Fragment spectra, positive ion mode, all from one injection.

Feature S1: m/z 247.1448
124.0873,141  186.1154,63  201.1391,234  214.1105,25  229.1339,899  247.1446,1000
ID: Composition C14H19N2O2+; not identified further. RT = 167 s.
Peaks: 201.1391 C13H17N2+ loss of CH2O2; 229.1339 C14H17N2O+ loss of H2O; 247.1446 precursor

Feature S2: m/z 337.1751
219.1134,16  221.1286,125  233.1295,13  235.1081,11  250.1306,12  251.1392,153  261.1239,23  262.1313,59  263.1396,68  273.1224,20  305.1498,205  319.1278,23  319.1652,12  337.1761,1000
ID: Composition C17H25N2O5+; not identified further. RT = 169 s.
Peaks: 219.1134 C12H15N2O2+; 221.1286 C12H17N2O2+; 233.1295 C13H17N2O2+; 235.1081 C12H15N2O3+; 251.1392 C13H19N2O3+ loss of C4H6O2; 261.1239 C14H17N2O3+ loss of C3H8O2; 262.1313 C14H18N2O3+•; 263.1396 C14H19N2O3+ loss of C3H6O2; 305.1498 C16H21N2O4+ loss of CH4O; 319.1652 C17H23N2O4+ loss of H2O; 337.1761 precursor

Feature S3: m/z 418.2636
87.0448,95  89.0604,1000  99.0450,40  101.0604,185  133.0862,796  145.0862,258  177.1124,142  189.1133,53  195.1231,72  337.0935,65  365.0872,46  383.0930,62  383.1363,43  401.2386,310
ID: Ion C17H40NO10+, likely [M+NH4]+ of C17H36O10; structure open. RT = 171 s.
Peaks: 87.0448 C4H7O2+; 89.0604 C4H9O2+; 101.0604 C5H9O2+; 133.0862 C6H13O3+; 145.0862 C7H13O3+; 177.1124 C8H17O4+; 189.1133 C9H17O4+; 195.1231 C8H19O5+; 401.2386 C17H37O10+ loss of NH3

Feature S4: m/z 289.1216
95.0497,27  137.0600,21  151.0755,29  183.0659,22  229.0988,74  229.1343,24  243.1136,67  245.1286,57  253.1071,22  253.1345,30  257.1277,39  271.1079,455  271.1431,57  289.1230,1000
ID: Unassigned. RT = 172 s

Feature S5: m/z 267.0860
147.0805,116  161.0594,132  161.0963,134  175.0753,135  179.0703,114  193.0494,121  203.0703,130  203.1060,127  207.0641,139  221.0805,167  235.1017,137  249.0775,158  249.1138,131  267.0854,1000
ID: Composition C13H15O6+; not identified further. RT = 175 s.
Peaks: 147.0805 C10H11O+; 161.0594 C10H9O2+; 161.0963 C11H13O+; 175.0753 C11H11O2+ loss of C2H4O4; 179.0703 C10H11O3+ loss of C3H4O3; 193.0494 C10H9O4+ loss of C3H6O2; 203.0703 C12H11O3+ loss of CH2O2 + H2O; 221.0805 C12H13O4+ loss of CH2O2; 249.0775 C13H13O5+ loss of H2O; 267.0854 precursor

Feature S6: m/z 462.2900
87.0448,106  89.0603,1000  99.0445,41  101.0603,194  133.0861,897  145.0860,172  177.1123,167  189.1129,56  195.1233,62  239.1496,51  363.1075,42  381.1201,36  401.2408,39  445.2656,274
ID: Ion C19H44NO11+, likely [M+NH4]+ of C19H40O11; structure open. RT = 176 s.
Peaks: 87.0448 C4H7O2+; 89.0603 C4H9O2+; 99.0445 C5H7O2+; 101.0603 C5H9O2+; 133.0861 C6H13O3+; 145.0860 C7H13O3+; 177.1123 C8H17O4+; 189.1129 C9H17O4+; 195.1233 C8H19O5+; 239.1496 C10H23O6+; 445.2656 C19H41O11+ loss of NH3

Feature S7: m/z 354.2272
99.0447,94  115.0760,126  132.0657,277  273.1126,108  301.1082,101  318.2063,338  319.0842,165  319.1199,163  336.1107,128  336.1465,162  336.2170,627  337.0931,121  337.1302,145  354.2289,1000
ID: Composition C19H32NO5+; not identified further. RT = 177 s.
Peaks: 99.0447 C5H7O2+; 115.0760 C6H11O2+; 132.0657 C5H10NO3+; 318.2063 C19H28NO3+ loss of 2 H2O; 336.2170 C19H30NO4+ loss of H2O; 354.2289 precursor

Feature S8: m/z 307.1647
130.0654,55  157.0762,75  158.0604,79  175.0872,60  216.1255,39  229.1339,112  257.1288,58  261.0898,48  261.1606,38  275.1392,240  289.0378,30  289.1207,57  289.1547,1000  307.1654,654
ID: Ion C16H23N2O4+, likely [M+H]+ of C16H22N2O4; structure open. RT = 177 s.
Peaks: 130.0654 C9H8N+; 157.0762 C10H9N2+; 158.0604 C10H8NO+; 175.0872 C10H11N2O+; 229.1339 C14H17N2O+ loss of C2H6O3; 257.1288 C15H17N2O2+ loss of CH6O2; 275.1392 C15H19N2O3+ loss of CH4O; 289.1547 C16H21N2O3+ loss of H2O; 307.1654 precursor

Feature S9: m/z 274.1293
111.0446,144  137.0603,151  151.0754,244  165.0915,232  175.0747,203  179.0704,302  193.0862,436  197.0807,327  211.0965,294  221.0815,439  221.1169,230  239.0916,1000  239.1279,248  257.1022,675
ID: Ion C12H20NO6+, likely [M+NH4]+ of C12H16O6; structure open. RT = 178 s.
Peaks: 111.0446 C6H7O2+; 137.0603 C8H9O2+; 151.0754 C9H11O2+; 165.0915 C10H13O2+; 179.0704 C10H11O3+ loss of C2H9NO3; 193.0862 C11H13O3+ loss of CH7NO3; 197.0807 C10H13O4+ loss of C2H7NO2; 211.0965 C11H15O4+ loss of CH5NO2; 221.0815 C12H13O4+ loss of 2 H2O + NH3; 239.0916 C12H15O5+ loss of H2O + NH3; 257.1022 C12H17O6+ loss of NH3

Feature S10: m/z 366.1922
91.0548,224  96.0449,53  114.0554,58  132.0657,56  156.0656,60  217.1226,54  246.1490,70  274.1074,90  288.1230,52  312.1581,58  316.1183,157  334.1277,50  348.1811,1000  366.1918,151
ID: Best formula C19H27NO6 as [M+H]+; not identified further. RT = 179 s.
Peaks: 91.0548 C7H7+; 96.0449 C5H6NO+; 114.0554 C5H8NO2+; 132.0657 C5H10NO3+; 156.0656 C7H10NO3+; 217.1226 C14H17O2+; 246.1490 C15H20NO2+; 288.1230 C16H18NO4+ loss of C3H10O2; 348.1811 C19H26NO5+ loss of H2O; 366.1918 precursor

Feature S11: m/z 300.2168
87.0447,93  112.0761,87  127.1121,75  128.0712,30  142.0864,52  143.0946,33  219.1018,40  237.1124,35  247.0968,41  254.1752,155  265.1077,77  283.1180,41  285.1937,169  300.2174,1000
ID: Composition C16H30NO4+; not identified further. RT = 181 s.
Peaks: 87.0447 C4H7O2+; 112.0761 C6H10NO+; 127.1121 C8H15O+; 128.0712 C6H10NO2+; 142.0864 C7H12NO2+; 254.1752 C14H24NO3+ loss of C2H6O; 300.2174 precursor

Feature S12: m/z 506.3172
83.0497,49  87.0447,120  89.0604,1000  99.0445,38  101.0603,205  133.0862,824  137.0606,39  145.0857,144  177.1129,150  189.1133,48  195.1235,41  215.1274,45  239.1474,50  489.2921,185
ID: Ion C21H48NO12+, likely [M+NH4]+ of C21H44O12; structure open. RT = 181 s.
Candidates for C21H44O12 [M+NH4]+, with the chance of each: OCCOCCOCCOCCOCCOCC(O)COCCOCCOCCOCCO (in silico) (6%); OCCOCCOCCOCCOCCOCCOCC(O)COCCOCCOCCO (in silico) (6%); something else (88%)
Peaks: 83.0497 C5H7O+; 87.0447 C4H7O2+; 89.0604 C4H9O2+; 101.0603 C5H9O2+; 133.0862 C6H13O3+; 145.0857 C7H13O3+; 177.1129 C8H17O4+; 189.1133 C9H17O4+; 195.1235 C8H19O5+; 215.1274 C11H19O4+; 489.2921 C21H45O12+ loss of NH3

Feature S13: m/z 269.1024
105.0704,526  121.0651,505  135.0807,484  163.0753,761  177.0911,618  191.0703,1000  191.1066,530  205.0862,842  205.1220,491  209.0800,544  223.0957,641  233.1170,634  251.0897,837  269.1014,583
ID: Composition C13H17O6+; not identified further. RT = 182 s.
Peaks: 105.0704 C8H9+; 121.0651 C8H9O+; 135.0807 C9H11O+; 163.0753 C10H11O2+; 177.0911 C11H13O2+ loss of C2H4O4; 191.0703 C11H11O3+ loss of C2H6O3; 191.1066 C12H15O2+ loss of CH2O4; 205.0862 C12H13O3+ loss of CH2O2 + H2O; 269.1014 precursor

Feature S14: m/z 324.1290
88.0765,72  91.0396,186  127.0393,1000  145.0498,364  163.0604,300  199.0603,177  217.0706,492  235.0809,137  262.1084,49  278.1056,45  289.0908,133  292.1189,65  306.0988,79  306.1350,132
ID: Ion C12H22NO9+, likely [M+NH4]+ of C12H18O9; structure open. RT = 183 s.
Candidates for C12H18O9 [M+NH4]+, with the chance of each: CC(O)C(=O)OC(C)C(=O)OC(C)C(=O)OC(C)C(=O)O (45%); something else (55%)
Peaks: 91.0396 C3H7O3+; 127.0393 C6H7O3+; 145.0498 C6H9O4+; 163.0604 C6H11O5+; 199.0603 C9H11O5+; 217.0706 C9H13O6+; 235.0809 C9H15O7+ loss of C3H7NO2

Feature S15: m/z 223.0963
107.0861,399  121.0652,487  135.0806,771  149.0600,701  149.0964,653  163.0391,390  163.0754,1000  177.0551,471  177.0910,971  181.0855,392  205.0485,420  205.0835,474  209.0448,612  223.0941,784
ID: Not annotated. RT = 186 s

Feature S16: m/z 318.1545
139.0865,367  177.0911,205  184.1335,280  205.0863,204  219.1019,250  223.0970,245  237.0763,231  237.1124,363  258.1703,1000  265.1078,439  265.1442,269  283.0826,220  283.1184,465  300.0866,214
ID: Composition C14H24NO7+; not identified further. RT = 186 s.
Peaks: 177.0911 C11H13O2+; 184.1335 C10H18NO2+; 205.0863 C12H13O3+; 219.1019 C13H15O3+ loss of CH9NO4; 223.0970 C12H15O4+ loss of C2H9NO3; 237.0763 C12H13O5+ loss of C2H11NO2; 237.1124 C13H17O4+ loss of CH7NO3; 265.1078 C14H17O5+ loss of 2 H2O + NH3; 283.1184 C14H19O6+ loss of H2O + NH3

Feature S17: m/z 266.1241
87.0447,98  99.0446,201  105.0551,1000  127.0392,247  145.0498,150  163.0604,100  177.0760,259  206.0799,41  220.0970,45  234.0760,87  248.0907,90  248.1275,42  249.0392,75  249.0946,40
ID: Ion C10H20NO7+, likely [M+NH4]+ of C10H16O7; structure open. Likely class: Carboxylic acids and derivatives. RT = 189 s.
Candidates for C10H16O7 [M+NH4]+, with the chance of each: COC(=O)C(C)OC(=O)C(C)OC(=O)C(C)O (36%); CC(O)CC(=O)OC(C)C(=O)OC(C)C(=O)O (5%); something else (59%)
Peaks: 87.0447 C4H7O2+; 99.0446 C5H7O2+; 105.0551 C4H9O3+; 127.0392 C6H7O3+; 145.0498 C6H9O4+; 163.0604 C6H11O5+; 177.0760 C7H13O5+ loss of C3H7NO2

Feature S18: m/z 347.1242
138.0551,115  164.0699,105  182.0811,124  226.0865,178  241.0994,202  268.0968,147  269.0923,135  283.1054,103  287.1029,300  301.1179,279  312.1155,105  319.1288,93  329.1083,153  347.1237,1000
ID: Ion C17H19N2O6+, likely [M+H]+ of C17H18N2O6; structure open. RT = 190 s.
Peaks: 138.0551 C7H8NO2+; 182.0811 C9H12NO3+; 226.0865 C14H12NO2+; 241.0994 C14H13N2O2+; 268.0968 C16H14NO3+ loss of CH5NO3; 269.0923 C15H13N2O3+ loss of C2H6O3; 283.1054 C13H17NO6+•; 287.1029 C15H15N2O4+ loss of C2H4O2; 301.1179 C16H17N2O4+ loss of CH2O2; 319.1288 C16H19N2O5+ loss of CO; 347.1237 precursor

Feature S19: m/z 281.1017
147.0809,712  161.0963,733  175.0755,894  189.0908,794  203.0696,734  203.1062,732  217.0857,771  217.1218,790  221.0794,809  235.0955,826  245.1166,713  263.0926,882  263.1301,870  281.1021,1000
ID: Composition C14H17O6+; not identified further. RT = 191 s.
Peaks: 147.0809 C10H11O+; 161.0963 C11H13O+; 175.0755 C11H11O2+; 189.0908 C12H13O2+ loss of C2H4O4; 203.1062 C13H15O2+ loss of CH2O4; 217.0857 C13H13O3+ loss of CH2O2 + H2O; 263.0926 C14H15O5+ loss of H2O; 281.1021 precursor

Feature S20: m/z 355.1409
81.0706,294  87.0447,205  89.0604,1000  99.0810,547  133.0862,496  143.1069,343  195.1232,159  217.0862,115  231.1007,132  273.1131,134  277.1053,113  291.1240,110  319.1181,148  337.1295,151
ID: Ion C17H23O8+, likely [M+H]+ of C17H22O8; structure open. RT = 195 s.
Peaks: 81.0706 C6H9+; 87.0447 C4H7O2+; 89.0604 C4H9O2+; 99.0810 C6H11O+; 133.0862 C6H13O3+; 143.1069 C8H15O2+; 217.0862 C13H13O3+; 273.1131 C16H17O4+ loss of CH6O4; 291.1240 C16H19O5+ loss of CH2O2 + H2O; 319.1181 C17H19O6+ loss of 2 H2O; 337.1295 C17H21O7+ loss of H2O

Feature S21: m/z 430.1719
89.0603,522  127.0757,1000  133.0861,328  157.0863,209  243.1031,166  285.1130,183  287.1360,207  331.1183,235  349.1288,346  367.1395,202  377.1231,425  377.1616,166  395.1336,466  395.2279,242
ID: Ion C19H28NO10+, likely [M+NH4]+ of C19H24O10; structure open. RT = 196 s.
Peaks: 89.0603 C4H9O2+; 127.0757 C7H11O2+; 133.0861 C6H13O3+; 157.0863 C8H13O3+; 285.1130 C17H17O4+; 287.1360 C10H23O9+; 331.1183 C18H19O6+ loss of CH9NO4; 349.1288 C18H21O7+ loss of CH7NO3; 367.1395 C18H23O8+ loss of CH5NO2; 377.1231 C19H21O8+ loss of 2 H2O + NH3; 395.1336 C19H23O9+ loss of H2O + NH3

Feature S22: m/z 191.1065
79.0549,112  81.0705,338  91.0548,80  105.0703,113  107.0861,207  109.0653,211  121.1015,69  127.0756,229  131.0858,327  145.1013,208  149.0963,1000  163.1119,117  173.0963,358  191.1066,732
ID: Composition C12H15O2+; not identified further. RT = 197 s.
Peaks: 79.0549 C6H7+; 81.0705 C6H9+; 91.0548 C7H7+; 105.0703 C8H9+ loss of C4H6O2; 107.0861 C8H11+ loss of C4H4O2; 109.0653 C7H9O+ loss of C5H6O; 121.1015 C9H13+ loss of C3H2O2; 127.0756 C7H11O2+ loss of C5H4; 131.0858 C10H11+ loss of C2H4O2; 145.1013 C11H13+ loss of CH2O2; 149.0963 C10H13O+ loss of C2H2O; 163.1119 C11H15O+ loss of CO; 173.0963 C12H13O+ loss of H2O; 191.1066 precursor

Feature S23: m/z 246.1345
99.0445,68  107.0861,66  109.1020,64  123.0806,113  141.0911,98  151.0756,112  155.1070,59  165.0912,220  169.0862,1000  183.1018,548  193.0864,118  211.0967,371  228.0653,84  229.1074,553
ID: Ion C11H20NO5+, likely [M+NH4]+ of C11H16O5; structure open. RT = 199 s.
Peaks: 99.0445 C5H7O2+; 107.0861 C8H11+; 109.1020 C8H13+; 123.0806 C8H11O+; 141.0911 C8H13O2+; 151.0756 C9H11O2+ loss of C2H9NO3; 155.1070 C9H15O2+ loss of C2H5NO3; 165.0912 C10H13O2+ loss of CH7NO3; 169.0862 C9H13O3+ loss of C2H7NO2; 183.1018 C10H15O3+ loss of CH5NO2; 193.0864 C11H13O3+ loss of 2 H2O + NH3; 211.0967 C11H15O4+ loss of H2O + NH3; 229.1074 C11H17O5+ loss of NH3

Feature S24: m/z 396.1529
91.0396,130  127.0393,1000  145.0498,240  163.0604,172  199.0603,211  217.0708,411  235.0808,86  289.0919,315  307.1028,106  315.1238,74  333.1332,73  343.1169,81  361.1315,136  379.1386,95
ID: Ion C15H26NO11+, likely [M+NH4]+ of C15H22O11; structure open. RT = 200 s.
Candidates for C15H22O11 [M+NH4]+, with the chance of each: CC(O)C(=O)OC(C)C(=O)OC(C)C(=O)OC(C)C(=O)OC(C)C(=O)O (18%); something else (82%)
Peaks: 91.0396 C3H7O3+; 127.0393 C6H7O3+; 145.0498 C6H9O4+; 163.0604 C6H11O5+; 199.0603 C9H11O5+; 217.0708 C9H13O6+; 235.0808 C9H15O7+; 289.0919 C12H17O8+; 307.1028 C12H19O9+ loss of C3H7NO2

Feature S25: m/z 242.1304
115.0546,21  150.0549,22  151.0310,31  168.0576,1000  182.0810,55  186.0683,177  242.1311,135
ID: threo-Dihydrobupropion, CC(NC(C)(C)C)C(O)c1cccc(Cl)c1; C13H20ClNO, [M+H]+. No standard was run. Likely class: Benzene and substituted derivatives. RT = 200 s.
Candidates for C13H20ClNO [M+H]+, with the chance of each: threo-Dihydrobupropion, CC(NC(C)(C)C)C(O)c1cccc(Cl)c1 (93%); something else (7%)
Peaks: 168.0576 C9H11ClN+ loss of C4H10O; 186.0683 C9H13ClNO+ loss of C4H8; 242.1311 precursor

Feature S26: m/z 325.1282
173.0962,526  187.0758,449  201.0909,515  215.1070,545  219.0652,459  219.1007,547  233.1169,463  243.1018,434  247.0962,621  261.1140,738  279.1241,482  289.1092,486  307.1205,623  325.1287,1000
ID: Composition C16H21O7+; not identified further. RT = 203 s.
Peaks: 173.0962 C12H13O+; 187.0758 C12H11O2+; 201.0909 C13H13O2+; 215.1070 C14H15O2+; 219.0652 C12H11O4+; 233.1169 C14H17O3+ loss of C2H4O4; 243.1018 C15H15O3+ loss of CH6O4; 247.0962 C14H15O4+ loss of C2H6O3; 261.1140 C15H17O4+ loss of CH2O2 + H2O; 279.1241 C15H19O5+ loss of CH2O2; 289.1092 C16H17O5+ loss of 2 H2O; 307.1205 C16H19O6+ loss of H2O; 325.1287 precursor

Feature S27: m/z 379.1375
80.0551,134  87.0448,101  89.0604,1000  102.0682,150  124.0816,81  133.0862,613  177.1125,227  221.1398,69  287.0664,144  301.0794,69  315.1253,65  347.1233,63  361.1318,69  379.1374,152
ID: Composition C19H23O8+; not identified further. RT = 203 s.
Peaks: 87.0448 C4H7O2+; 89.0604 C4H9O2+; 133.0862 C6H13O3+; 177.1125 C8H17O4+; 315.1253 C18H19O5+ loss of CH2O2 + H2O; 361.1318 C19H21O7+ loss of H2O; 379.1374 precursor

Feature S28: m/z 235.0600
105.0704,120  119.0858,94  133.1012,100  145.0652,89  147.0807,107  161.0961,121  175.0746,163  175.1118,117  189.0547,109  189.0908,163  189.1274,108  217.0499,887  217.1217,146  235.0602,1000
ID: Composition C12H11O5+; not identified further. RT = 207 s.
Peaks: 105.0704 C8H9+; 119.0858 C9H11+; 145.0652 C10H9O+ loss of C2H2O4; 147.0807 C10H11O+ loss of C2O4; 189.0547 C11H9O3+ loss of CH2O2; 217.0499 C12H9O4+ loss of H2O; 235.0602 precursor

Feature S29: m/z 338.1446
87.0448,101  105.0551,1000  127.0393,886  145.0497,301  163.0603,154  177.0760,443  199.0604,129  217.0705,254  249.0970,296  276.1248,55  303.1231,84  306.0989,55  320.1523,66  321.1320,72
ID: Ion C13H24NO9+, likely [M+NH4]+ of C13H20O9; structure open. Likely class: Carboxylic acids and derivatives. RT = 210 s.
Candidates for C13H20O9 [M+NH4]+, with the chance of each: COC(=O)C(C)OC(=O)C(C)OC(=O)C(C)OC(=O)C(C)O (in silico) (6%); COC(C)C(=O)OC(C)C(=O)OC(C)C(=O)OC(C)C(=O)O (4%); CC(O)CC(=O)OC(C)C(=O)OC(C)C(=O)OC(C)C(=O)O (3%); something else (87%)
Peaks: 87.0448 C4H7O2+; 105.0551 C4H9O3+; 127.0393 C6H7O3+; 145.0497 C6H9O4+; 163.0603 C6H11O5+; 177.0760 C7H13O5+; 217.0705 C9H13O6+; 249.0970 C10H17O7+ loss of C3H7NO2

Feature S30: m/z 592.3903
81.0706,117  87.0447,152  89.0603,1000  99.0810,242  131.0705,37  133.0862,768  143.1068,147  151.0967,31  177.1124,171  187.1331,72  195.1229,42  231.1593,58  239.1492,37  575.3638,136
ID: Ion C26H58NO13+, likely [M+NH4]+ of C26H54O13; structure open. Likely class: Organooxygen compounds. RT = 214 s.
Peaks: 81.0706 C6H9+; 87.0447 C4H7O2+; 89.0603 C4H9O2+; 99.0810 C6H11O+; 133.0862 C6H13O3+; 143.1068 C8H15O2+; 177.1124 C8H17O4+; 187.1331 C10H19O3+; 195.1229 C8H19O5+; 231.1593 C12H23O4+; 575.3638 C26H55O13+ loss of NH3

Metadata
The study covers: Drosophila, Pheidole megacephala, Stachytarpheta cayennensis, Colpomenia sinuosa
MS platform: Q Exactive
Method: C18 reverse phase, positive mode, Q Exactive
Material: seawater dissolved organic matter
Latitude and longitude as deposited: 21.64 N, 158.06 W
Extract: methanol (100%)
Title: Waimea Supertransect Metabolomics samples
